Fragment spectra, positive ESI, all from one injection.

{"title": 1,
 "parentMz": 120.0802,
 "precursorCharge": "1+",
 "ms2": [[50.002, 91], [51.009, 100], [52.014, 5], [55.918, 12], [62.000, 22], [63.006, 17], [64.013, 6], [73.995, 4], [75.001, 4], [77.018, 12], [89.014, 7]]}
Composition C8H10N+; not identified further. (p = 0.99). It comes off at 75 s.
Peaks:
  50.002 C3N+ loss of C5H10

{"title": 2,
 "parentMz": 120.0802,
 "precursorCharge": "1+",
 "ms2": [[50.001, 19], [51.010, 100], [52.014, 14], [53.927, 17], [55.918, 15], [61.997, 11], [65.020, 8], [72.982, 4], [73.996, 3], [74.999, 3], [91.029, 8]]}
Composition C8H10N+; not identified further. (p = 0.99). It comes off at 76 s.
Peaks:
  50.001 C3N+ loss of C5H10

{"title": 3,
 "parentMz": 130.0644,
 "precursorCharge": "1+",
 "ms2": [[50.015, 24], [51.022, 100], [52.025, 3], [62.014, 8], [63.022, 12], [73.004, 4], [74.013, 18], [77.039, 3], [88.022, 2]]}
[M+H]+ of Quinoline (C9H7N); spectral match. c1ccc2ncccc2c1. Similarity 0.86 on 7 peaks. It comes off at 77 s.
Peaks:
  51.022 C4H3+ loss of C5H5N
  63.022 C5H3+ loss of C4H5N
  77.039 C6H5+ phenyl

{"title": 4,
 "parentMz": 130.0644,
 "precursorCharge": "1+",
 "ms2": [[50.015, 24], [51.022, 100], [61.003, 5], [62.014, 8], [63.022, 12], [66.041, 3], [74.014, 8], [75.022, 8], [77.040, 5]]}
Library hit: Quinoline; C9H7N; [M+H]+; c1ccc2ncccc2c1. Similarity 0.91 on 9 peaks. It comes off at 77 s.
Peaks:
  51.022 C4H3+ loss of C5H5N
  63.022 C5H3+ loss of C4H5N

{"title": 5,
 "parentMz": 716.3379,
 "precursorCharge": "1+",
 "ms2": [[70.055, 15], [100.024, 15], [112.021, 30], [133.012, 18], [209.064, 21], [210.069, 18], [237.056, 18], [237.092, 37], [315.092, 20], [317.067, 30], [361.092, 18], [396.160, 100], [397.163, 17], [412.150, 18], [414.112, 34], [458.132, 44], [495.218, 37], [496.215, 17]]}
Unassigned. It comes off at 81 s.

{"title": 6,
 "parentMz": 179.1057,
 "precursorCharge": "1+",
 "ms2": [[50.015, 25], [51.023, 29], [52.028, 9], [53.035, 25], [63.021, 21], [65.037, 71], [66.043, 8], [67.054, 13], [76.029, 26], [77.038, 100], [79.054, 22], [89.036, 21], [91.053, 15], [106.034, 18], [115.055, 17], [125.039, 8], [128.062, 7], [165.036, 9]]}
Composition C11H15O2+; not identified further. (p = 0.99). It comes off at 82 s.
Peaks:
  51.023 C4H3+
  63.021 C5H3+
  67.054 C5H7+
  77.038 C6H5+
  79.054 C6H7+
  91.053 C7H7+ loss of C4H8O2
  115.055 C9H7+ loss of C2H8O2

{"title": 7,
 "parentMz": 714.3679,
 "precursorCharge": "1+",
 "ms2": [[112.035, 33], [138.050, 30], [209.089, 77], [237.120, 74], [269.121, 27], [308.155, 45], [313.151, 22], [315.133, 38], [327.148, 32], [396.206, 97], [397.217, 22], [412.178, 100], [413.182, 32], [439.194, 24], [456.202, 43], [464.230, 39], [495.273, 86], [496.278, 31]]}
No annotation. It comes off at 92 s.

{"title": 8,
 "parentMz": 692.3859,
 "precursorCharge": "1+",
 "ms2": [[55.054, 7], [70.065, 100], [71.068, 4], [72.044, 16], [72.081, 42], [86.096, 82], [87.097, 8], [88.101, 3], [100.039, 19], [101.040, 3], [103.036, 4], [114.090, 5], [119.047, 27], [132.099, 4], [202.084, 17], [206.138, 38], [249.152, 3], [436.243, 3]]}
Ion C41H48F2N7O+; neutral C41H47F2N7O, RDBE 21; structure open. It comes off at 92 s.
Peaks:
  55.054 C4H7+
  70.065 C4H8N+
  72.044 C3H6NO+
  72.081 C4H10N+
  86.096 C5H12N+
  103.036 C5H5F2+
  114.090 C6H12NO+
  206.138 C10H16N5+

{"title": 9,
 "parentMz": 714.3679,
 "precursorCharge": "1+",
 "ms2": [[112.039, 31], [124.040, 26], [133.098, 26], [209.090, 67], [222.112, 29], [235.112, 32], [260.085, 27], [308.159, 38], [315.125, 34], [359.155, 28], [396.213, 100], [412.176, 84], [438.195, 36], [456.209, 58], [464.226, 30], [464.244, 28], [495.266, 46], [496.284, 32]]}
No confident match or formula. It comes off at 97 s.

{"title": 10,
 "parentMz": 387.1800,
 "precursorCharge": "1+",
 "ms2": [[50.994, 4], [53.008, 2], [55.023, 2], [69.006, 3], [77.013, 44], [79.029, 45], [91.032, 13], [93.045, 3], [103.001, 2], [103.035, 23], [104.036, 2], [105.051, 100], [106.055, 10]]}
Unassigned. It comes off at 117 s.

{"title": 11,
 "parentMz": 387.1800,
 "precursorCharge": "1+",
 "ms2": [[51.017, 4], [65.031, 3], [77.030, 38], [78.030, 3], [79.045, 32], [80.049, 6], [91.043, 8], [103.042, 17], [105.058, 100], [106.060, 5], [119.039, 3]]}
Unknown. It comes off at 122 s.

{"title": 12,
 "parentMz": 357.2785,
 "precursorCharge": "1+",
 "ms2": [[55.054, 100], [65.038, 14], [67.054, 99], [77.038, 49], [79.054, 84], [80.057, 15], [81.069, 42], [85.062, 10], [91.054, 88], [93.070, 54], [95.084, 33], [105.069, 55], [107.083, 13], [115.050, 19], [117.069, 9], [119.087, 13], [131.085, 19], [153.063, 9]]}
Tentative composition C24H37O2+. (p = 0.56). It comes off at 130 s.
Peaks:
  55.054 C4H7+
  65.038 C5H5+
  67.054 C5H7+
  77.038 C6H5+
  79.054 C6H7+
  81.069 C6H9+
  91.054 C7H7+
  93.070 C7H9+
  95.084 C7H11+
  105.069 C8H9+
  117.069 C9H9+
  131.085 C10H11+

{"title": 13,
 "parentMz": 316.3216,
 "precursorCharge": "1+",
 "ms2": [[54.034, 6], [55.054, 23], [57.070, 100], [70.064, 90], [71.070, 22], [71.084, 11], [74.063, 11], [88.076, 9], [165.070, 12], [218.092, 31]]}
Composition C19H42NO2+; not identified further. (p = 1.00). It comes off at 133 s.
Peaks:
  54.034 C3H4N+
  55.054 C4H7+
  57.070 C4H9+
  70.064 C4H8N+
  71.084 C5H11+
  88.076 C4H10NO+

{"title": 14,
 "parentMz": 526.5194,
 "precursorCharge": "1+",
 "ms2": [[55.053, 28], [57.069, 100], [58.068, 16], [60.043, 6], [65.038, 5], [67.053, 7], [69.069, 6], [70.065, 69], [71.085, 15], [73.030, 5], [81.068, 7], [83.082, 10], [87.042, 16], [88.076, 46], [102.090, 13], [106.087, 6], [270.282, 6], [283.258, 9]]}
Composition C33H68NO3+; not identified further. (p = 0.96). It comes off at 133 s.
Peaks:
  55.053 C4H7+
  57.069 C4H9+
  65.038 C5H5+
  67.053 C5H7+
  69.069 C5H9+
  71.085 C5H11+
  73.030 C3H5O2+
  81.068 C6H9+
  87.042 C4H7O2+

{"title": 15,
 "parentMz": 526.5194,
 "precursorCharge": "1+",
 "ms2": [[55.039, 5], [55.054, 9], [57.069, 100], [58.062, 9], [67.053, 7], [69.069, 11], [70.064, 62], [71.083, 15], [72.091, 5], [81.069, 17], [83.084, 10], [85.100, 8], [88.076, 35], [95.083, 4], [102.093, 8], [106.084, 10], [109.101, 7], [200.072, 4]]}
Composition C33H68NO3+; not identified further. (p = 0.96). It comes off at 134 s.
Peaks:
  55.054 C4H7+
  57.069 C4H9+
  67.053 C5H7+
  69.069 C5H9+
  81.069 C6H9+
  83.084 C6H11+
  85.100 C6H13+
  109.101 C8H13+

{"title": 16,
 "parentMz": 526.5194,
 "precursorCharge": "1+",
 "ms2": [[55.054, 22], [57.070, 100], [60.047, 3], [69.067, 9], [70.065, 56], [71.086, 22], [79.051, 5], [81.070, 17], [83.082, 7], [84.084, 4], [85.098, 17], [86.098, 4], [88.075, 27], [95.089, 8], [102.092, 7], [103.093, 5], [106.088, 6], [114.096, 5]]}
Composition C33H68NO3+; not identified further. (p = 0.96). It comes off at 134 s.
Peaks:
  55.054 C4H7+
  57.070 C4H9+
  71.086 C5H11+
  81.070 C6H9+

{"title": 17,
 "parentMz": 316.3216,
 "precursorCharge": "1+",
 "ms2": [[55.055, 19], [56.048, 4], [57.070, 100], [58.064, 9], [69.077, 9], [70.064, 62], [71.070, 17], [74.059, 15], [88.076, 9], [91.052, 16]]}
Composition C19H42NO2+; not identified further. (p = 1.00). It comes off at 134 s.
Peaks:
  55.055 C4H7+
  56.048 C3H6N+
  57.070 C4H9+
  58.064 C3H8N+
  70.064 C4H8N+
  74.059 C3H8NO+
  88.076 C4H10NO+

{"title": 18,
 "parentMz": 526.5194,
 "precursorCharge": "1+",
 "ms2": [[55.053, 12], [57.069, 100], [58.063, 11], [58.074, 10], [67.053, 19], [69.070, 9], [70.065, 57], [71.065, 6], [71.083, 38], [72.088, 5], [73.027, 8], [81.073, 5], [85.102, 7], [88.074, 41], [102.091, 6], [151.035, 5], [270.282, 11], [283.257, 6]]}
Composition C33H68NO3+; not identified further. (p = 0.96). It comes off at 136 s.
Peaks:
  55.053 C4H7+
  57.069 C4H9+
  67.053 C5H7+
  69.070 C5H9+
  73.027 C3H5O2+
  85.102 C6H13+

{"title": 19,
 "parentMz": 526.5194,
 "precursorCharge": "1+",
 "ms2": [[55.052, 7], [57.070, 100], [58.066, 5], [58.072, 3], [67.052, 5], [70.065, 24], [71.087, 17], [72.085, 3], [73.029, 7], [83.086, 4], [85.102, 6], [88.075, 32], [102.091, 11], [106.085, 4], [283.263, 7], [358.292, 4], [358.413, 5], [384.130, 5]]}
Composition C33H68NO3+; not identified further. (p = 0.96). It comes off at 137 s.
Peaks:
  57.070 C4H9+
  71.087 C5H11+
  73.029 C3H5O2+
  85.102 C6H13+
  283.263 C18H35O2+

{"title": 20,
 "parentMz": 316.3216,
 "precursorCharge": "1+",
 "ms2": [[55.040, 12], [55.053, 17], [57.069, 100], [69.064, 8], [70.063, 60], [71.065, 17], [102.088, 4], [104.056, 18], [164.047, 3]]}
Composition C19H42NO2+; not identified further. (p = 1.00). It comes off at 139 s.
Peaks:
  55.053 C4H7+
  57.069 C4H9+
  70.063 C4H8N+

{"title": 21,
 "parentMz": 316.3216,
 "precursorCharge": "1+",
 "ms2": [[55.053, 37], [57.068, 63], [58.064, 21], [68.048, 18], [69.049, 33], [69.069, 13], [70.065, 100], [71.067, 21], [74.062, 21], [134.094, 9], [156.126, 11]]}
Composition C19H42NO2+; not identified further. (p = 1.00). It comes off at 140 s.
Peaks:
  55.053 C4H7+
  57.068 C4H9+
  58.064 C3H8N+
  68.048 C4H6N+
  69.069 C5H9+
  70.065 C4H8N+

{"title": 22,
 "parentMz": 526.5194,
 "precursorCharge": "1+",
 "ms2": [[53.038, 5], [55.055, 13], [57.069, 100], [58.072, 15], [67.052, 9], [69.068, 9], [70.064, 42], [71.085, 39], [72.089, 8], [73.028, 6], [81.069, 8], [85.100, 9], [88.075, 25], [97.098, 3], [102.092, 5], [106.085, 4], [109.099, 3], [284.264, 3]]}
Composition C33H68NO3+; not identified further. (p = 0.96). It comes off at 143 s.
Peaks:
  53.038 C4H5+
  55.055 C4H7+
  57.069 C4H9+
  67.052 C5H7+
  69.068 C5H9+
  71.085 C5H11+
  73.028 C3H5O2+
  81.069 C6H9+
  85.100 C6H13+

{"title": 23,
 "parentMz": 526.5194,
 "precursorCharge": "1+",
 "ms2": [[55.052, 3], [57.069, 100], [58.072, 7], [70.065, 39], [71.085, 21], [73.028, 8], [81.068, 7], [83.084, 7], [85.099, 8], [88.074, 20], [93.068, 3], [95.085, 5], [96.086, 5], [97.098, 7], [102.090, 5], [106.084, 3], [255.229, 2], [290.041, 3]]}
Composition C33H68NO3+; not identified further. (p = 0.96). It comes off at 144 s.
Peaks:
  57.069 C4H9+
  71.085 C5H11+
  73.028 C3H5O2+
  83.084 C6H11+
  95.085 C7H11+

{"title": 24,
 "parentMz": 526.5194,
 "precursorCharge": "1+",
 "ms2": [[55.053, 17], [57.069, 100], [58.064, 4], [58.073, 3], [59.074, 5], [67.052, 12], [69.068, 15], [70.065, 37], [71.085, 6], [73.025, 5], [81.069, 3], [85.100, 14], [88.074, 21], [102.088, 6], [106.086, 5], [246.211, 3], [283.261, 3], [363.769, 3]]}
Composition C33H68NO3+; not identified further. (p = 0.96). It comes off at 144 s.
Peaks:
  55.053 C4H7+
  57.069 C4H9+
  69.068 C5H9+
  71.085 C5H11+
  85.100 C6H13+

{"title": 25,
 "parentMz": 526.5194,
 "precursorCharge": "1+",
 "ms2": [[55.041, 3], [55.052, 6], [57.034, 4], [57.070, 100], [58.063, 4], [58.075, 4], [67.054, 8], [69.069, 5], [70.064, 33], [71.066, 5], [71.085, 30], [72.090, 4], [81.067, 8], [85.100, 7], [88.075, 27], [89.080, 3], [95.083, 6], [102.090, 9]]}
Composition C33H68NO3+; not identified further. (p = 0.96). It comes off at 146 s.
Peaks:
  57.070 C4H9+
  67.054 C5H7+
  69.069 C5H9+
  71.085 C5H11+
  85.100 C6H13+

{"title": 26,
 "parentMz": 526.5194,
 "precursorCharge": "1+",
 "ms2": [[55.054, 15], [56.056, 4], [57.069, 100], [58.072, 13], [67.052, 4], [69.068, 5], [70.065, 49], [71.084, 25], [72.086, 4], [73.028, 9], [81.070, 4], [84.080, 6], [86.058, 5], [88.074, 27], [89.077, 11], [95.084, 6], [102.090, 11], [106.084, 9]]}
Composition C33H68NO3+; not identified further. (p = 0.96). It comes off at 147 s.
Peaks:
  55.054 C4H7+
  57.069 C4H9+
  69.068 C5H9+
  71.084 C5H11+
  73.028 C3H5O2+
  95.084 C7H11+

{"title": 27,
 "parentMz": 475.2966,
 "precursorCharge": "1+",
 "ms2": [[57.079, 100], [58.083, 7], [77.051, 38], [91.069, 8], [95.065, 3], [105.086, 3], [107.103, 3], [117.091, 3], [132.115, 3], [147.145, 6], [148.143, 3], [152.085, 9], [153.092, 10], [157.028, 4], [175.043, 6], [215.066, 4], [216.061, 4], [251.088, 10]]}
No annotation. It comes off at 150 s.

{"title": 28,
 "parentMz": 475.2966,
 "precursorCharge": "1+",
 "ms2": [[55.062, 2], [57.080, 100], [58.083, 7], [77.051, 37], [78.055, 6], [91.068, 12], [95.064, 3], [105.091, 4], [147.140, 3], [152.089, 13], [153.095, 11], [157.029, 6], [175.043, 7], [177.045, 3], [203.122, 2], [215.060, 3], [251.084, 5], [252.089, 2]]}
Unknown. It comes off at 150 s.

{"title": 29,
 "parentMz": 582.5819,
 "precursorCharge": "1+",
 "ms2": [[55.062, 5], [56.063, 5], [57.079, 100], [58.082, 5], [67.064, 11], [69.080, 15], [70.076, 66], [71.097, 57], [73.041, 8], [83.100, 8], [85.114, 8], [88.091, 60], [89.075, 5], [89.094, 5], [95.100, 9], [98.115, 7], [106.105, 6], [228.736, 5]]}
Unassigned. It comes off at 151 s.

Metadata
Organism: Antarctic bacteria
MS platform: Agilent QTOF
Study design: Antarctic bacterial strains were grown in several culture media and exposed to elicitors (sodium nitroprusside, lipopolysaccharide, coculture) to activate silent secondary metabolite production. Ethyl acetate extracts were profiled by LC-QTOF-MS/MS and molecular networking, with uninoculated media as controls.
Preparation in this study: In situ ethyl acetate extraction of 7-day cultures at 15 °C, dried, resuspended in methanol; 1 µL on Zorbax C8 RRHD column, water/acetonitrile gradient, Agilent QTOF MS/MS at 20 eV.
Treatment: lipopolysaccharide (LPS)
Medium: CGA
Study: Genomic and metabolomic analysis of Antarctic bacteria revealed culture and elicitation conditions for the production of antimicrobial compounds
Tags: Metabolome, Antarctic, Bacteria
Accession: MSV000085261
